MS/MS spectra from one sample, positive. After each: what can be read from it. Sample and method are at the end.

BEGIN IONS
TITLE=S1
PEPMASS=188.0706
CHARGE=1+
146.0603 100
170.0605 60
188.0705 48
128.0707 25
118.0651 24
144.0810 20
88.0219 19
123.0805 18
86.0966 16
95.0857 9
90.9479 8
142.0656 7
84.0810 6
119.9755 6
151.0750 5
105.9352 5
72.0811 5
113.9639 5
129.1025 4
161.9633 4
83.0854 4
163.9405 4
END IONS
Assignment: Ion formula C11H10NO2+; adduct and structure open. Confidence 0.98. It comes off at 1.4 min.
Peak formulas, by exact mass: 188.0705 C11H10NO2+ (precursor); 170.0605 C11H8NO+ (H2O lost); 146.0603 C9H8NO+ (C2H2O lost); 144.0810 C10H10N+ (CO2 lost); 142.0656 C10H8N+ (CH2O2 lost); 118.0651 C8H8N+ (C3H2O2 lost)

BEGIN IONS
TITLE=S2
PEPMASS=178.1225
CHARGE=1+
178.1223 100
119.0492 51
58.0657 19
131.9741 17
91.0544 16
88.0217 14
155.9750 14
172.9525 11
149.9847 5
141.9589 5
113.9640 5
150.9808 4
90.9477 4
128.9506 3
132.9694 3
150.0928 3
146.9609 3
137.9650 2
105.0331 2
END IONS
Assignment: Ion formula C11H16NO+; adduct and structure open. Confidence 0.99. It comes off at 1.5 min.
Peak formulas, by exact mass: 178.1223 C11H16NO+ (precursor); 119.0492 C8H7O+ (C3H9N lost); 105.0331 C7H5O+ (C4H11N lost); 91.0544 C7H7+ (C4H9NO lost); 58.0657 C3H8N+
Structure candidates for C11H16NO [M]+, most likely first: (2-formylphenyl)methyl-trimethylazanium, C[N+](C)(C)Cc1ccccc1C=O: 30%; (3-formylphenyl)methyl-trimethylazanium, C[N+](C)(C)Cc1cccc(C=O)c1: 27%; trimethyl(phenacyl)azanium, C[N+](C)(C)CC(=O)c1ccccc1: 10%; (4-formylphenyl)methyl-trimethylazanium, C[N+](C)(C)Cc1ccc(C=O)cc1: 8%; something else: 25%

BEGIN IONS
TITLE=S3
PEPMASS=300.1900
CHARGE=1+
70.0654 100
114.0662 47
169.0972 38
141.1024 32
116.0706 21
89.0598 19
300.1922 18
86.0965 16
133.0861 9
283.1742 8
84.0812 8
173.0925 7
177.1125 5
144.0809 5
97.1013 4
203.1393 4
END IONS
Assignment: C14H26N3O4+; most likely C14H25N3O4 as [M+H]+. No structure assigned. Likely class: Carboxylic acids and derivatives. Confidence 0.96. It comes off at 1.5 min.
Peak formulas, by exact mass: 300.1922 C14H26N3O4+ (precursor); 203.1393 C9H19N2O3+ (C5H7NO lost); 173.0925 C7H13N2O3+; 169.0972 C8H13N2O2+; 144.0809 C10H10N+; 141.1024 C7H13N2O+; 116.0706 C5H10NO2+; 114.0662 C4H8N3O+; 97.1013 C7H13+; 86.0965 C5H12N+; 84.0812 C5H10N+; 70.0654 C4H8N+
Structure candidates for C14H25N3O4 [M+H]+, most likely first: Ala-Ile-Pro, CCC(C)C(NC(=O)C(C)N)C(=O)N1CCCC1C(=O)O: 20%; Ala-Leu-Pro, CC(C)CC(NC(=O)C(C)N)C(=O)N1CCCC1C(=O)O: 7%; something else: 73%

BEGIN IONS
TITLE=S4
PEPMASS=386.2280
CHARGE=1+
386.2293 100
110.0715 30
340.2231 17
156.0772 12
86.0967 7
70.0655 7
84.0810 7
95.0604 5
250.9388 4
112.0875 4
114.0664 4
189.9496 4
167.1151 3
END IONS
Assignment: Ion formula probably C18H32N3O6+. Likely class: Carboxylic acids and derivatives. Confidence 0.89. It comes off at 1.5 min.
Peak formulas, by exact mass: 386.2293 C18H32N3O6+ (precursor); 340.2231 C17H30N3O4+ (CH2O2 lost); 156.0772 C6H10N3O2+; 114.0664 C4H8N3O+; 112.0875 C5H10N3+; 110.0715 C5H8N3+; 95.0604 C5H7N2+; 86.0967 C5H12N+; 84.0810 C5H10N+; 70.0655 C4H8N+

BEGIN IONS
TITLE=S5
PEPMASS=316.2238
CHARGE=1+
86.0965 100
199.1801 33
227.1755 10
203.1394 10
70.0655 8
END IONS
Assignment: C15H30N3O4+; most likely C15H29N3O4 as [M+H]+. No structure assigned. Likely class: Polypeptides. Confidence 0.98. It comes off at 1.5 min.
Peak formulas, by exact mass: 227.1755 C12H23N2O2+ (C3H7NO2 lost); 203.1394 C9H19N2O3+; 199.1801 C11H23N2O+; 86.0965 C5H12N+; 70.0655 C4H8N+
Structure candidates for C15H29N3O4 [M+H]+, most likely first: Ile-Ile-Ala, CCC(C)C(N)C(=O)NC(C(=O)NC(C)C(=O)O)C(C)CC: 9%; Leu-Leu-Ala, CC(C)CC(N)C(=O)NC(CC(C)C)C(=O)NC(C)C(=O)O: 6%; Ile-Leu-Ala, CCC(C)C(N)C(=O)NC(CC(C)C)C(=O)NC(C)C(=O)O: 6%; Leu-Ile-Ala, CCC(C)C(NC(=O)C(N)CC(C)C)C(=O)NC(C)C(=O)O: 5%; something else: 74%

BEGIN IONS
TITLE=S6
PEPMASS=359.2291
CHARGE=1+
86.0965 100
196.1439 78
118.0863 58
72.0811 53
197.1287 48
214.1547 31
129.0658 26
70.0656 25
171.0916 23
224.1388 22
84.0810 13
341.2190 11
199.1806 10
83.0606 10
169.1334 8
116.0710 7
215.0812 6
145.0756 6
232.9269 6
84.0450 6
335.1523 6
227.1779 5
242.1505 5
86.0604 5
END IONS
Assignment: C16H31N4O5+; most likely C16H30N4O5 as [M+H]+. No structure assigned. Confidence 0.99. It comes off at 1.6 min.
Peak formulas, by exact mass: 341.2190 C16H29N4O4+ (H2O lost); 242.1505 C11H20N3O3+; 224.1388 C11H18N3O2+; 214.1547 C10H20N3O2+; 199.1806 C11H23N2O+; 197.1287 C10H17N2O2+; 196.1439 C10H18N3O+; 171.0916 C11H11N2+; 169.1334 C9H17N2O+; 145.0756 C9H9N2+; 129.0658 C5H9N2O2+; 118.0863 C5H12NO2+; 116.0710 C5H10NO2+; 86.0965 C5H12N+; 86.0604 C4H8NO+; 84.0810 C5H10N+; 84.0450 C4H6NO+; 83.0606 C4H7N2+; 72.0811 C4H10N+; 70.0656 C4H8N+
Structure candidates for C16H30N4O5 [M+H]+, most likely first: Gln-Leu-Val, CC(C)CC(NC(=O)C(N)CCC(N)=O)C(=O)NC(C(=O)O)C(C)C: 12%; Gln-Ile-Val, CCC(C)C(NC(=O)C(N)CCC(N)=O)C(=O)NC(C(=O)O)C(C)C: 8%; something else: 80%

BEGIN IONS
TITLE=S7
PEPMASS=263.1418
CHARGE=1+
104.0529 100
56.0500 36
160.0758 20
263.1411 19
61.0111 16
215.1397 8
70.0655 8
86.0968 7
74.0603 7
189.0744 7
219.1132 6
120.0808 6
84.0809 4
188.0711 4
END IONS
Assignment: C11H23N2O3S+; most likely C11H22N2O3S as [M+H]+. No structure assigned. Likely class: Carboxylic acids and derivatives. Confidence 0.97. It comes off at 1.7 min.
Peak formulas, by exact mass: 263.1411 C11H23N2O3S+ (precursor); 215.1397 C10H19N2O3+ (CH4S lost); 120.0808 C8H10N+; 104.0529 C4H10NS+; 86.0968 C5H12N+; 84.0809 C5H10N+; 74.0603 C3H8NO+; 70.0655 C4H8N+; 61.0111 C2H5S+; 56.0500 C3H6N+
Structure candidates for C11H22N2O3S [M+H]+, most likely first: methionylisoleucine, CCC(C)C(NC(=O)C(N)CCSC)C(=O)O: 30%; Met-Leu, CSCCC(N)C(=O)NC(CC(C)C)C(=O)O: 17%; something else: 53%

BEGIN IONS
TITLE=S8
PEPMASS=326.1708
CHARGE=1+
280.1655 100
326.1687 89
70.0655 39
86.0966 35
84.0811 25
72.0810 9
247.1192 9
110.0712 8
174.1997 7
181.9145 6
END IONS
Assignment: Not annotated. It comes off at 1.7 min.
